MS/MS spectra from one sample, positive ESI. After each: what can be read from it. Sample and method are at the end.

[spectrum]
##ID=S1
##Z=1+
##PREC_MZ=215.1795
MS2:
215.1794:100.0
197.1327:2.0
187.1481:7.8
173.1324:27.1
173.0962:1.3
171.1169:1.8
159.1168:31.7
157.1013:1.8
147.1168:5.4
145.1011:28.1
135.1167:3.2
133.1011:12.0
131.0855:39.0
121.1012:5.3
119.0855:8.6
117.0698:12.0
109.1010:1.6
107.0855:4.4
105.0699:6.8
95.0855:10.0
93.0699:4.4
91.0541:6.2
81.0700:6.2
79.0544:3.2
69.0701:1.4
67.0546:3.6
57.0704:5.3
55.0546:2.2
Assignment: Composition C16H23+; not identified further. Confidence 1.00. It comes off at 5.6 min.
Peak assignments: m/z 215.1794 C16H23+ precursor; m/z 187.1481 C14H19+ loss of C2H4; m/z 173.1324 C13H17+ loss of C3H6; m/z 171.1169 C13H15+ loss of C3H8; m/z 159.1168 C12H15+ loss of C4H8; m/z 157.1013 C12H13+ loss of C4H10; m/z 119.0855 C9H11+ loss of C7H12; m/z 117.0698 C9H9+ loss of C7H14; m/z 109.1010 C8H13+; m/z 107.0855 C8H11+; m/z 105.0699 C8H9+; m/z 95.0855 C7H11+; m/z 93.0699 C7H9+; m/z 91.0541 C7H7+; m/z 81.0700 C6H9+; m/z 79.0544 C6H7+; m/z 67.0546 C5H7+; m/z 57.0704 C4H9+; m/z 55.0546 C4H7+

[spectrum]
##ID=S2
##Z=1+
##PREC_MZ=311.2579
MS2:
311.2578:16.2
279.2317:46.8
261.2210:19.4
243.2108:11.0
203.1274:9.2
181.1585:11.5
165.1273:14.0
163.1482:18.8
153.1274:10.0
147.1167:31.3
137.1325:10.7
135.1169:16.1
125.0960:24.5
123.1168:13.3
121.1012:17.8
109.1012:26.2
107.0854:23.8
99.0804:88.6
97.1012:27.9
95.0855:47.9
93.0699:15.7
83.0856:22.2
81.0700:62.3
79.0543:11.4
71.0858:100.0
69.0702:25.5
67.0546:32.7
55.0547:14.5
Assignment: Composition C19H35O3+; not identified further. Likely class: Fatty Acyls. Confidence 1.00. It comes off at 5.6 min.
Peak assignments: m/z 311.2578 C19H35O3+ precursor; m/z 279.2317 C18H31O2+ loss of CH4O; m/z 261.2210 C18H29O+ loss of CH6O2; m/z 243.2108 C18H27+ loss of CH8O3; m/z 181.1585 C12H21O+; m/z 165.1273 C11H17O+; m/z 163.1482 C12H19+; m/z 153.1274 C10H17O+; m/z 137.1325 C10H17+; m/z 125.0960 C8H13O+; m/z 109.1012 C8H13+; m/z 107.0854 C8H11+; m/z 99.0804 C6H11O+; m/z 97.1012 C7H13+; m/z 95.0855 C7H11+; m/z 93.0699 C7H9+; m/z 83.0856 C6H11+; m/z 81.0700 C6H9+; m/z 79.0543 C6H7+; m/z 71.0858 C5H11+; m/z 69.0702 C5H9+; m/z 67.0546 C5H7+; m/z 55.0547 C4H7+

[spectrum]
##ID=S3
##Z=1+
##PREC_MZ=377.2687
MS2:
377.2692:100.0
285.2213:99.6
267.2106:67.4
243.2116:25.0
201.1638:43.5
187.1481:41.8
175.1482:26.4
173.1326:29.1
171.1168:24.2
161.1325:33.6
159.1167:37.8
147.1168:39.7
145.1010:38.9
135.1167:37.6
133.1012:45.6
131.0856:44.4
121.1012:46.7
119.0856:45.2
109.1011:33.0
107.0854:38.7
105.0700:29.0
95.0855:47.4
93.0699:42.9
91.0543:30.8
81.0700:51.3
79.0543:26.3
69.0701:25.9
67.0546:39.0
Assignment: Composition C23H37O4+; not identified further. Confidence 0.99. It comes off at 5.6 min.
Peak assignments: m/z 377.2692 C23H37O4+ precursor; m/z 285.2213 C20H29O+ loss of C3H8O3; m/z 267.2106 C20H27+; m/z 243.2116 C18H27+; m/z 201.1638 C15H21+; m/z 187.1481 C14H19+; m/z 175.1482 C13H19+; m/z 173.1326 C13H17+; m/z 171.1168 C13H15+; m/z 161.1325 C12H17+; m/z 159.1167 C12H15+; m/z 119.0856 C9H11+; m/z 109.1011 C8H13+; m/z 107.0854 C8H11+; m/z 105.0700 C8H9+; m/z 95.0855 C7H11+; m/z 93.0699 C7H9+; m/z 91.0543 C7H7+; m/z 81.0700 C6H9+; m/z 79.0543 C6H7+; m/z 69.0701 C5H9+; m/z 67.0546 C5H7+

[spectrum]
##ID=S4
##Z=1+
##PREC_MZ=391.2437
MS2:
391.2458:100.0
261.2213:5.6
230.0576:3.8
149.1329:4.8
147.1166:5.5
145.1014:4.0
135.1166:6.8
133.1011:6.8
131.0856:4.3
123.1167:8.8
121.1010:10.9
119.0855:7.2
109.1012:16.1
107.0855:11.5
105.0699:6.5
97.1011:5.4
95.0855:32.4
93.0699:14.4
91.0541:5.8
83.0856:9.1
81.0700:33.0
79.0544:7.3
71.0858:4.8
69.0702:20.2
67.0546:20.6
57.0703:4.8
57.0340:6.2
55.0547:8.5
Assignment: C21H36NaO5+; most likely C21H36O5 as [M+Na]+. No structure assigned. Confidence 0.91. It comes off at 5.6 min.
Peak assignments: m/z 391.2458 C21H36NaO5+ precursor; m/z 261.2213 C18H29O+; m/z 149.1329 C11H17+; m/z 119.0855 C9H11+; m/z 109.1012 C8H13+; m/z 107.0855 C8H11+; m/z 105.0699 C8H9+; m/z 97.1011 C7H13+; m/z 95.0855 C7H11+; m/z 93.0699 C7H9+; m/z 91.0541 C7H7+; m/z 83.0856 C6H11+; m/z 81.0700 C6H9+; m/z 79.0544 C6H7+; m/z 71.0858 C5H11+; m/z 69.0702 C5H9+; m/z 67.0546 C5H7+; m/z 57.0703 C4H9+; m/z 57.0340 C3H5O+; m/z 55.0547 C4H7+

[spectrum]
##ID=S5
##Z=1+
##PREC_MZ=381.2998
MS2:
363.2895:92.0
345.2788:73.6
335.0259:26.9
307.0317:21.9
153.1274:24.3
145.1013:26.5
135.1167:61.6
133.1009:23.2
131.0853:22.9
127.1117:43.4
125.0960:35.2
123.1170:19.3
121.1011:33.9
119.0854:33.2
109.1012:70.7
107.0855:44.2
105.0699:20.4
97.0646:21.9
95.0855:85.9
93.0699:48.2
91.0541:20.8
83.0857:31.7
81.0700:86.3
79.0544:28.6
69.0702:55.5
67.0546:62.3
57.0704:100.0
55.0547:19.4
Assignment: Composition C23H41O4+; not identified further. Confidence 0.99. It comes off at 5.6 min.
Peak assignments: m/z 363.2895 C23H39O3+ loss of H2O; m/z 345.2788 C23H37O2+ loss of 2 H2O; m/z 153.1274 C10H17O+; m/z 127.1117 C8H15O+; m/z 125.0960 C8H13O+; m/z 119.0854 C9H11+; m/z 109.1012 C8H13+; m/z 107.0855 C8H11+; m/z 105.0699 C8H9+; m/z 97.0646 C6H9O+; m/z 95.0855 C7H11+; m/z 93.0699 C7H9+; m/z 91.0541 C7H7+; m/z 83.0857 C6H11+; m/z 81.0700 C6H9+; m/z 79.0544 C6H7+; m/z 69.0702 C5H9+; m/z 67.0546 C5H7+; m/z 57.0704 C4H9+; m/z 55.0547 C4H7+

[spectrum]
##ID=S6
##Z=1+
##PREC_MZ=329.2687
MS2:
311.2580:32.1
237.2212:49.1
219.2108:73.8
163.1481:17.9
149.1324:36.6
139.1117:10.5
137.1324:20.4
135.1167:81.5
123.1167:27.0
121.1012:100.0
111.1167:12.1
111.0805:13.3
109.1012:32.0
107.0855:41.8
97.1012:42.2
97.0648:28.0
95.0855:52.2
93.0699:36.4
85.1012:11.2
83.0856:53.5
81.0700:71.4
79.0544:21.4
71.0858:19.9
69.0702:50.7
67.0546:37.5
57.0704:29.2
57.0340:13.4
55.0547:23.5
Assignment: C19H37O4+; most likely C19H36O4 as [M+H]+. No structure assigned. Likely class: Glycerolipids. Confidence 0.97. It comes off at 5.7 min.
Peak assignments: m/z 311.2580 C19H35O3+ loss of H2O; m/z 237.2212 C16H29O+ loss of C3H8O3; m/z 219.2108 C16H27+; m/z 163.1481 C12H19+; m/z 149.1324 C11H17+; m/z 139.1117 C9H15O+; m/z 137.1324 C10H17+; m/z 111.1167 C8H15+; m/z 111.0805 C7H11O+; m/z 109.1012 C8H13+; m/z 107.0855 C8H11+; m/z 97.1012 C7H13+; m/z 97.0648 C6H9O+; m/z 95.0855 C7H11+; m/z 93.0699 C7H9+; m/z 85.1012 C6H13+; m/z 83.0856 C6H11+; m/z 81.0700 C6H9+; m/z 79.0544 C6H7+; m/z 71.0858 C5H11+; m/z 69.0702 C5H9+; m/z 67.0546 C5H7+; m/z 57.0704 C4H9+; m/z 57.0340 C3H5O+; m/z 55.0547 C4H7+

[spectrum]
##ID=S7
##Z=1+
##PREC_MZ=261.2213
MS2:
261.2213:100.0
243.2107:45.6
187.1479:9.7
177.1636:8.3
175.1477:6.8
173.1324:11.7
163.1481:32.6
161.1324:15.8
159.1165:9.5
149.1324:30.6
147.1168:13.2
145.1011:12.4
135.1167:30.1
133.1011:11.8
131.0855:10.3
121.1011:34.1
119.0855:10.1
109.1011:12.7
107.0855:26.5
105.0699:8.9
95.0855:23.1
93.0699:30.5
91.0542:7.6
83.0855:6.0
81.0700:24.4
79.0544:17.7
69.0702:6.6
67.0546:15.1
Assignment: Composition C18H29O+; not identified further. Likely class: Fatty Acyls. Confidence 1.00. It comes off at 5.7 min.
Peak assignments: m/z 261.2213 C18H29O+ precursor; m/z 243.2107 C18H27+ loss of H2O; m/z 187.1479 C14H19+ loss of C4H10O; m/z 177.1636 C13H21+ loss of C5H8O; m/z 175.1477 C13H19+ loss of C5H10O; m/z 173.1324 C13H17+ loss of C5H12O; m/z 163.1481 C12H19+ loss of C6H10O; m/z 161.1324 C12H17+; m/z 159.1165 C12H15+; m/z 149.1324 C11H17+; m/z 119.0855 C9H11+; m/z 109.1011 C8H13+; m/z 107.0855 C8H11+; m/z 105.0699 C8H9+; m/z 95.0855 C7H11+; m/z 93.0699 C7H9+; m/z 91.0542 C7H7+; m/z 83.0855 C6H11+; m/z 81.0700 C6H9+; m/z 79.0544 C6H7+; m/z 69.0702 C5H9+; m/z 67.0546 C5H7+

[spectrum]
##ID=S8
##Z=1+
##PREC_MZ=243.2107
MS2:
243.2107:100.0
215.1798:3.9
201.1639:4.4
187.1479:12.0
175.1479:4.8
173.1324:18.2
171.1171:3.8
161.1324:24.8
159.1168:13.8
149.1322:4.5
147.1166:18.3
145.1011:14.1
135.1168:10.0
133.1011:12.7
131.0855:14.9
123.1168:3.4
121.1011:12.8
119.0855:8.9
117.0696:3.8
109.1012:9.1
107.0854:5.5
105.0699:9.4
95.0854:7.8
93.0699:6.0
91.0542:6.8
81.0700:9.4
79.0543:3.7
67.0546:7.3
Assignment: Composition C18H27+; not identified further. Confidence 1.00. It comes off at 5.7 min.
Peak assignments: m/z 243.2107 C18H27+ precursor; m/z 215.1798 C16H23+ loss of C2H4; m/z 201.1639 C15H21+ loss of C3H6; m/z 187.1479 C14H19+ loss of C4H8; m/z 175.1479 C13H19+ loss of C5H8; m/z 173.1324 C13H17+ loss of C5H10; m/z 171.1171 C13H15+ loss of C5H12; m/z 161.1324 C12H17+ loss of C6H10; m/z 159.1168 C12H15+ loss of C6H12; m/z 149.1322 C11H17+ loss of C7H10; m/z 119.0855 C9H11+; m/z 117.0696 C9H9+; m/z 109.1012 C8H13+; m/z 107.0854 C8H11+; m/z 105.0699 C8H9+; m/z 95.0854 C7H11+; m/z 93.0699 C7H9+; m/z 91.0542 C7H7+; m/z 81.0700 C6H9+; m/z 79.0543 C6H7+; m/z 67.0546 C5H7+

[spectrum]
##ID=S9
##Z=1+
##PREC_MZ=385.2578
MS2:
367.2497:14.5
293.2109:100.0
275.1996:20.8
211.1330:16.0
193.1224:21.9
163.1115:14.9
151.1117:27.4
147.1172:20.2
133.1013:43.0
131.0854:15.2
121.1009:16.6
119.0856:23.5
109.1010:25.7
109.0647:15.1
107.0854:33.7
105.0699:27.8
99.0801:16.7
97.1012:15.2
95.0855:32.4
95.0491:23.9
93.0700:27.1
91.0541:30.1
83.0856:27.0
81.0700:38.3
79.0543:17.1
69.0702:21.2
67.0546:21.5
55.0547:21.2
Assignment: Composition C21H37O6+; not identified further. Confidence 1.00. It comes off at 5.7 min.
Peak assignments: m/z 293.2109 C18H29O3+ loss of C3H8O3; m/z 275.1996 C18H27O2+; m/z 211.1330 C12H19O3+; m/z 193.1224 C12H17O2+; m/z 163.1115 C11H15O+; m/z 151.1117 C10H15O+; m/z 119.0856 C9H11+; m/z 109.1010 C8H13+; m/z 109.0647 C7H9O+; m/z 107.0854 C8H11+; m/z 105.0699 C8H9+; m/z 99.0801 C6H11O+; m/z 97.1012 C7H13+; m/z 95.0855 C7H11+; m/z 95.0491 C6H7O+; m/z 93.0700 C7H9+; m/z 91.0541 C7H7+; m/z 83.0856 C6H11+; m/z 81.0700 C6H9+; m/z 79.0543 C6H7+; m/z 69.0702 C5H9+; m/z 67.0546 C5H7+; m/z 55.0547 C4H7+

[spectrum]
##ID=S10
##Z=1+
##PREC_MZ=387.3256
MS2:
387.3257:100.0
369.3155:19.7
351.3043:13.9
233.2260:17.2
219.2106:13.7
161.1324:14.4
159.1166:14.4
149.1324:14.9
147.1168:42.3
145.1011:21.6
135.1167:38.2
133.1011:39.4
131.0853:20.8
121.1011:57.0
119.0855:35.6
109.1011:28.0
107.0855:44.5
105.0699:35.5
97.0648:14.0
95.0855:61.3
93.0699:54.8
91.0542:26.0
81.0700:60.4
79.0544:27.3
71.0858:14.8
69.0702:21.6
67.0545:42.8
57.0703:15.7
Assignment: Composition C26H43O2+; not identified further. Confidence 0.99. It comes off at 5.7 min.
Peak assignments: m/z 387.3257 C26H43O2+ precursor; m/z 369.3155 C26H41O+ loss of H2O; m/z 351.3043 C26H39+ loss of 2 H2O; m/z 233.2260 C17H29+; m/z 219.2106 C16H27+; m/z 161.1324 C12H17+; m/z 159.1166 C12H15+; m/z 149.1324 C11H17+; m/z 119.0855 C9H11+; m/z 109.1011 C8H13+; m/z 107.0855 C8H11+; m/z 105.0699 C8H9+; m/z 97.0648 C6H9O+; m/z 95.0855 C7H11+; m/z 93.0699 C7H9+; m/z 91.0542 C7H7+; m/z 81.0700 C6H9+; m/z 79.0544 C6H7+; m/z 71.0858 C5H11+; m/z 69.0702 C5H9+; m/z 67.0545 C5H7+; m/z 57.0703 C4H9+

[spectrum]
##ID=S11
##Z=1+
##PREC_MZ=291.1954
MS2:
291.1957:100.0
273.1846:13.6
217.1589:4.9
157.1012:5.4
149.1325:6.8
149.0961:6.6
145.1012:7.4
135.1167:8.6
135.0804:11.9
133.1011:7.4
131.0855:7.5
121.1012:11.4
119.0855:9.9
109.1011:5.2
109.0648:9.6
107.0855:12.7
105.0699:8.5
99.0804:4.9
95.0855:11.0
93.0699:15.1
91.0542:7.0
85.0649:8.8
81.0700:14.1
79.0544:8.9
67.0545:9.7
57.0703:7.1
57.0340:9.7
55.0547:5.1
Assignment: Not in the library, but it fragments like FA 18:4 offset by +13.9793 = +O -H2. That gives C18H26O3 ([M+H]+). Reads as CH2 oxidized to a carbonyl. The formula is firmer than the structure. It comes off at 5.7 min.
Peak assignments: m/z 291.1957 C18H27O3+ precursor; m/z 273.1846 C18H25O2+ loss of H2O; m/z 149.1325 C11H17+; m/z 149.0961 C10H13O+; m/z 135.0804 C9H11O+; m/z 119.0855 C9H11+; m/z 109.1011 C8H13+; m/z 109.0648 C7H9O+; m/z 107.0855 C8H11+; m/z 105.0699 C8H9+; m/z 99.0804 C6H11O+; m/z 95.0855 C7H11+; m/z 93.0699 C7H9+; m/z 91.0542 C7H7+; m/z 85.0649 C5H9O+; m/z 81.0700 C6H9+; m/z 79.0544 C6H7+; m/z 67.0545 C5H7+; m/z 57.0703 C4H9+; m/z 55.0547 C4H7+

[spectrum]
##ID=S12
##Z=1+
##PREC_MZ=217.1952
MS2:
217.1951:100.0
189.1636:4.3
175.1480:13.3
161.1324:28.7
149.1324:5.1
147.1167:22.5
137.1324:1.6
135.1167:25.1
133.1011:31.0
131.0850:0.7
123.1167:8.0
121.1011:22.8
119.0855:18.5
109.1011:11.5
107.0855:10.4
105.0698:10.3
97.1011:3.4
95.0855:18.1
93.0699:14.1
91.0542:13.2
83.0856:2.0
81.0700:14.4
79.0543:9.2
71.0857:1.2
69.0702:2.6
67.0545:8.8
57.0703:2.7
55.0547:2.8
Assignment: Composition C16H25+; not identified further. Confidence 1.00. It comes off at 5.8 min.
Peak assignments: m/z 217.1951 C16H25+ precursor; m/z 189.1636 C14H21+ loss of C2H4; m/z 175.1480 C13H19+ loss of C3H6; m/z 161.1324 C12H17+ loss of C4H8; m/z 149.1324 C11H17+ loss of C5H8; m/z 137.1324 C10H17+ loss of C6H8; m/z 119.0855 C9H11+ loss of C7H14; m/z 109.1011 C8H13+; m/z 107.0855 C8H11+; m/z 105.0698 C8H9+; m/z 97.1011 C7H13+; m/z 95.0855 C7H11+; m/z 93.0699 C7H9+; m/z 91.0542 C7H7+; m/z 83.0856 C6H11+; m/z 81.0700 C6H9+; m/z 79.0543 C6H7+; m/z 69.0702 C5H9+; m/z 67.0545 C5H7+; m/z 57.0703 C4H9+; m/z 55.0547 C4H7+

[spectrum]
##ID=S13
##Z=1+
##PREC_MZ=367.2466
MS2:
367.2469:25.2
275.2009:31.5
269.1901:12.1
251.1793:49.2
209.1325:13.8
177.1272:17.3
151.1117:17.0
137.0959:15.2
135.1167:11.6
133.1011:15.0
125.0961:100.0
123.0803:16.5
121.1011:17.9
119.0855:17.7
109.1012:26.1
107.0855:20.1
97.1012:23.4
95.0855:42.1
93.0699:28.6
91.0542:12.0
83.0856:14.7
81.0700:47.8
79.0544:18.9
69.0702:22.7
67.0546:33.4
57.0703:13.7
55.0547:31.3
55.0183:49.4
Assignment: Composition C21H35O5+; not identified further. Confidence 1.00. It comes off at 5.8 min.
Peak assignments: m/z 367.2469 C21H35O5+ precursor; m/z 275.2009 C18H27O2+ loss of C3H8O3; m/z 269.1901 C19H25O+ loss of C2H10O4; m/z 251.1793 C19H23+; m/z 177.1272 C12H17O+; m/z 151.1117 C10H15O+; m/z 137.0959 C9H13O+; m/z 125.0961 C8H13O+; m/z 123.0803 C8H11O+; m/z 119.0855 C9H11+; m/z 109.1012 C8H13+; m/z 107.0855 C8H11+; m/z 97.1012 C7H13+; m/z 95.0855 C7H11+; m/z 93.0699 C7H9+; m/z 91.0542 C7H7+; m/z 83.0856 C6H11+; m/z 81.0700 C6H9+; m/z 79.0544 C6H7+; m/z 69.0702 C5H9+; m/z 67.0546 C5H7+; m/z 57.0703 C4H9+; m/z 55.0547 C4H7+; m/z 55.0183 C3H3O+

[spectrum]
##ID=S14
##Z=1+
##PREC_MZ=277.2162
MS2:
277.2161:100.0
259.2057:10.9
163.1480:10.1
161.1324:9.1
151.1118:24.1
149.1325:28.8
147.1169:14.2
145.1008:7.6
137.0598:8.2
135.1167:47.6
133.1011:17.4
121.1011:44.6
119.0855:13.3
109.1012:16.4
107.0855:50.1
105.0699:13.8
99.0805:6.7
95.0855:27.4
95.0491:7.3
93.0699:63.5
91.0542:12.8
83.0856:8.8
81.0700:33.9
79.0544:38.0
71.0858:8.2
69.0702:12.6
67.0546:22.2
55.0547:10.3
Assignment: Composition C18H29O2+; not identified further. Confidence 1.00. It comes off at 5.8 min.
Peak assignments: m/z 277.2161 C18H29O2+ precursor; m/z 259.2057 C18H27O+ loss of H2O; m/z 163.1480 C12H19+; m/z 161.1324 C12H17+; m/z 151.1118 C10H15O+; m/z 149.1325 C11H17+; m/z 137.0598 C8H9O2+; m/z 119.0855 C9H11+; m/z 109.1012 C8H13+; m/z 107.0855 C8H11+; m/z 105.0699 C8H9+; m/z 99.0805 C6H11O+; m/z 95.0855 C7H11+; m/z 95.0491 C6H7O+; m/z 93.0699 C7H9+; m/z 91.0542 C7H7+; m/z 83.0856 C6H11+; m/z 81.0700 C6H9+; m/z 79.0544 C6H7+; m/z 71.0858 C5H11+; m/z 69.0702 C5H9+; m/z 67.0546 C5H7+; m/z 55.0547 C4H7+

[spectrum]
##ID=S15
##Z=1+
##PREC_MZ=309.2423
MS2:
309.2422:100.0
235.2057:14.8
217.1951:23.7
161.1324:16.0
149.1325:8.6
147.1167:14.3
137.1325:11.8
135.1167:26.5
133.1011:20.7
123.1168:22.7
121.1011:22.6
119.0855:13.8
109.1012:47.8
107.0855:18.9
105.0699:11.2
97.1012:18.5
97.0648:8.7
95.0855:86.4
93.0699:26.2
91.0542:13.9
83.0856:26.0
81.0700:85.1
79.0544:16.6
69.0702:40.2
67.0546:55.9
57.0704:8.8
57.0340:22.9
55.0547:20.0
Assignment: Composition C19H33O3+; not identified further. Confidence 1.00. It comes off at 5.9 min.
Peak assignments: m/z 309.2422 C19H33O3+ precursor; m/z 235.2057 C16H27O+ loss of C3H6O2; m/z 217.1951 C16H25+ loss of C3H8O3; m/z 161.1324 C12H17+; m/z 149.1325 C11H17+; m/z 137.1325 C10H17+; m/z 119.0855 C9H11+; m/z 109.1012 C8H13+; m/z 107.0855 C8H11+; m/z 105.0699 C8H9+; m/z 97.1012 C7H13+; m/z 97.0648 C6H9O+; m/z 95.0855 C7H11+; m/z 93.0699 C7H9+; m/z 91.0542 C7H7+; m/z 83.0856 C6H11+; m/z 81.0700 C6H9+; m/z 79.0544 C6H7+; m/z 69.0702 C5H9+; m/z 67.0546 C5H7+; m/z 57.0704 C4H9+; m/z 57.0340 C3H5O+; m/z 55.0547 C4H7+

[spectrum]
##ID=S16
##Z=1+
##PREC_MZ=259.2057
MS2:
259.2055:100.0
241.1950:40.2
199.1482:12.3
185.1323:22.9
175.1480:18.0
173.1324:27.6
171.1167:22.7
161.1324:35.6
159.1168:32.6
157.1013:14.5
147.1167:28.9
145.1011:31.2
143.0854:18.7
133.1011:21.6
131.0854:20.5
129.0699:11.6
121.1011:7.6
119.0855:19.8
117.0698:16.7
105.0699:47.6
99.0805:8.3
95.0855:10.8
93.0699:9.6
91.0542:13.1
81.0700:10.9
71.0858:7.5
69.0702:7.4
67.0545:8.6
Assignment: Composition C18H27O+; not identified further. Likely class: Fatty Acyls. Confidence 1.00. It comes off at 5.9 min.
Peak assignments: m/z 259.2055 C18H27O+ precursor; m/z 241.1950 C18H25+ loss of H2O; m/z 199.1482 C15H19+ loss of C3H8O; m/z 185.1323 C14H17+ loss of C4H10O; m/z 175.1480 C13H19+ loss of C5H8O; m/z 173.1324 C13H17+ loss of C5H10O; m/z 171.1167 C13H15+ loss of C5H12O; m/z 161.1324 C12H17+ loss of C6H10O; m/z 159.1168 C12H15+; m/z 157.1013 C12H13+; m/z 143.0854 C11H11+; m/z 129.0699 C10H9+; m/z 119.0855 C9H11+; m/z 117.0698 C9H9+; m/z 105.0699 C8H9+; m/z 99.0805 C6H11O+; m/z 95.0855 C7H11+; m/z 93.0699 C7H9+; m/z 91.0542 C7H7+; m/z 81.0700 C6H9+; m/z 71.0858 C5H11+; m/z 69.0702 C5H9+; m/z 67.0545 C5H7+

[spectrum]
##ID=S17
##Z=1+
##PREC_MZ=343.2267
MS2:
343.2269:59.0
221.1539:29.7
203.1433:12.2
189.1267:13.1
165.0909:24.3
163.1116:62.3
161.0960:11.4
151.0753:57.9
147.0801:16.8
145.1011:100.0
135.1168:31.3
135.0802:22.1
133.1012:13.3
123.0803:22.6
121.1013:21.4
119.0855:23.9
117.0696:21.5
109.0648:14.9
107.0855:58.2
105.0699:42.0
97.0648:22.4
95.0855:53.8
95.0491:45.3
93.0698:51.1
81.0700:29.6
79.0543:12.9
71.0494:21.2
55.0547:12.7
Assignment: Composition C22H31O3+; not identified further. Confidence 1.00. It comes off at 6.0 min.
Peak assignments: m/z 343.2269 C22H31O3+ precursor; m/z 221.1539 C14H21O2+; m/z 203.1433 C14H19O+; m/z 189.1267 C13H17O+; m/z 165.0909 C10H13O2+; m/z 163.1116 C11H15O+; m/z 161.0960 C11H13O+; m/z 151.0753 C9H11O2+; m/z 147.0801 C10H11O+; m/z 135.0802 C9H11O+; m/z 123.0803 C8H11O+; m/z 119.0855 C9H11+; m/z 117.0696 C9H9+; m/z 109.0648 C7H9O+; m/z 107.0855 C8H11+; m/z 105.0699 C8H9+; m/z 97.0648 C6H9O+; m/z 95.0855 C7H11+; m/z 95.0491 C6H7O+; m/z 93.0698 C7H9+; m/z 81.0700 C6H9+; m/z 79.0543 C6H7+; m/z 71.0494 C4H7O+; m/z 55.0547 C4H7+

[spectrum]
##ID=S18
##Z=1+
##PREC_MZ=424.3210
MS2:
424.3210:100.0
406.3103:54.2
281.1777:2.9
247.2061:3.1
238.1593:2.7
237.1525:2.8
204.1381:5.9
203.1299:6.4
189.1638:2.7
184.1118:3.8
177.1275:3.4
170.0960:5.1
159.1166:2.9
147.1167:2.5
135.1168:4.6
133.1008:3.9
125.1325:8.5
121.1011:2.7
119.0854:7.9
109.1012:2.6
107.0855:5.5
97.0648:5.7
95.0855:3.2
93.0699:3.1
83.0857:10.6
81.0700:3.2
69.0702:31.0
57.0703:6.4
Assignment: Composition C28H42NO2+; not identified further. Confidence 0.99. It comes off at 6.0 min.
Peak assignments: m/z 424.3210 C28H42NO2+ precursor; m/z 406.3103 C28H40NO+ loss of H2O; m/z 247.2061 C17H27O+; m/z 238.1593 C17H20N+; m/z 204.1381 C13H18NO+; m/z 203.1299 C13H17NO+•; m/z 189.1638 C14H21+; m/z 184.1118 C13H14N+; m/z 177.1275 C12H17O+; m/z 170.0960 C12H12N+; m/z 159.1166 C12H15+; m/z 125.1325 C9H17+; m/z 119.0854 C9H11+; m/z 109.1012 C8H13+; m/z 107.0855 C8H11+; m/z 97.0648 C6H9O+; m/z 95.0855 C7H11+; m/z 93.0699 C7H9+; m/z 83.0857 C6H11+; m/z 81.0700 C6H9+; m/z 69.0702 C5H9+; m/z 57.0703 C4H9+

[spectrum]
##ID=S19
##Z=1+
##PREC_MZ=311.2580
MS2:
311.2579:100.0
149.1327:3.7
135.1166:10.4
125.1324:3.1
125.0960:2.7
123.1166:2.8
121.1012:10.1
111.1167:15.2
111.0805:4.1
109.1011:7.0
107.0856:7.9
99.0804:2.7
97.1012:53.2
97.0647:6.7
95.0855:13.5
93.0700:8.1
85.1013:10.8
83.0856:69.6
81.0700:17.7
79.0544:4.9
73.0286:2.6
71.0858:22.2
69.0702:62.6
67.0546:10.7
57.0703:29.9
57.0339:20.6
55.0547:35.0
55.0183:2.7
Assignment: Composition C19H35O3+; not identified further. Likely class: Glycerolipids. Confidence 1.00. It comes off at 6.0 min.
Peak assignments: m/z 311.2579 C19H35O3+ precursor; m/z 149.1327 C11H17+; m/z 125.1324 C9H17+; m/z 111.1167 C8H15+; m/z 111.0805 C7H11O+; m/z 109.1011 C8H13+; m/z 107.0856 C8H11+; m/z 97.1012 C7H13+; m/z 97.0647 C6H9O+; m/z 95.0855 C7H11+; m/z 93.0700 C7H9+; m/z 85.1013 C6H13+; m/z 83.0856 C6H11+; m/z 81.0700 C6H9+; m/z 79.0544 C6H7+; m/z 71.0858 C5H11+; m/z 69.0702 C5H9+; m/z 67.0546 C5H7+; m/z 57.0703 C4H9+; m/z 57.0339 C3H5O+; m/z 55.0547 C4H7+

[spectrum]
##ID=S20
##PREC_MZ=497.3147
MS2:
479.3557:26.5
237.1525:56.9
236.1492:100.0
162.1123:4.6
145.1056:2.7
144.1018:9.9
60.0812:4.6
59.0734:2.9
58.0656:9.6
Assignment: No annotation. It comes off at 6.0 min.

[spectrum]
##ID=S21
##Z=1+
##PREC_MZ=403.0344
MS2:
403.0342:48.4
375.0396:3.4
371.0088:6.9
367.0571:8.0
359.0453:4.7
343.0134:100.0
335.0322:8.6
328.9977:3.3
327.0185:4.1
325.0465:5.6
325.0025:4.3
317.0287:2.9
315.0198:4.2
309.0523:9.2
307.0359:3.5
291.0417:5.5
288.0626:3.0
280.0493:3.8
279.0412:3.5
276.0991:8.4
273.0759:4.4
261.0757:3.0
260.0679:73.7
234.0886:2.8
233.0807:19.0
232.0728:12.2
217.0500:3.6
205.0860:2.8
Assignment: C17H17Cl2O7+; most likely C17H16Cl2O7 as [M+H]+. No structure assigned. Confidence 0.94. It comes off at 6.0 min.
Chance of each structure for C17H16Cl2O7 [M+H]+: COC(=O)C(CC(=O)C(Cl)Cl)c1cc(=O)oc2c(OC)c(OC)ccc12 (in silico): 16%; none of these: 84%
Peak assignments: m/z 403.0342 C17H17Cl2O7+ precursor; m/z 371.0088 C16H13Cl2O6+ loss of CH4O; m/z 367.0571 C17H16ClO7+ loss of HCl; m/z 359.0453 C16H17Cl2O5+ loss of CO2; m/z 343.0134 C15H13Cl2O5+ loss of C2H4O2; m/z 335.0322 C16H12ClO6+ loss of CH5ClO; m/z 327.0185 C15H13Cl2O4+ loss of C2H4O3; m/z 325.0465 C15H14ClO6+ loss of C2H3ClO; m/z 325.0025 C15H11Cl2O4+ loss of C2H6O3; m/z 309.0523 C15H14ClO5+ loss of C2H3ClO2; m/z 291.0417 C15H12ClO4+; m/z 273.0759 C15H13O5+; m/z 260.0679 C14H12O5+•; m/z 233.0807 C13H13O4+; m/z 232.0728 C13H12O4+•

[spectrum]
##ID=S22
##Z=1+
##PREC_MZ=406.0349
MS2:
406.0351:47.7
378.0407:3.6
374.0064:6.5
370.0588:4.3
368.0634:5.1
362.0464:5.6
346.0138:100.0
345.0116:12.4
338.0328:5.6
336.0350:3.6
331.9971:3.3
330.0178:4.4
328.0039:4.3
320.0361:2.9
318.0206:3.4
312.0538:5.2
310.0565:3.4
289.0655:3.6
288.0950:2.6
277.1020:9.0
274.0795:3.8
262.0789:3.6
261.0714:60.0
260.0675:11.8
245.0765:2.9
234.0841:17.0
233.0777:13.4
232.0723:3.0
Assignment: No annotation. It comes off at 6.1 min.

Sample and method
Source given for the study: environmental samples
Instrument: Q Exactive
Preparation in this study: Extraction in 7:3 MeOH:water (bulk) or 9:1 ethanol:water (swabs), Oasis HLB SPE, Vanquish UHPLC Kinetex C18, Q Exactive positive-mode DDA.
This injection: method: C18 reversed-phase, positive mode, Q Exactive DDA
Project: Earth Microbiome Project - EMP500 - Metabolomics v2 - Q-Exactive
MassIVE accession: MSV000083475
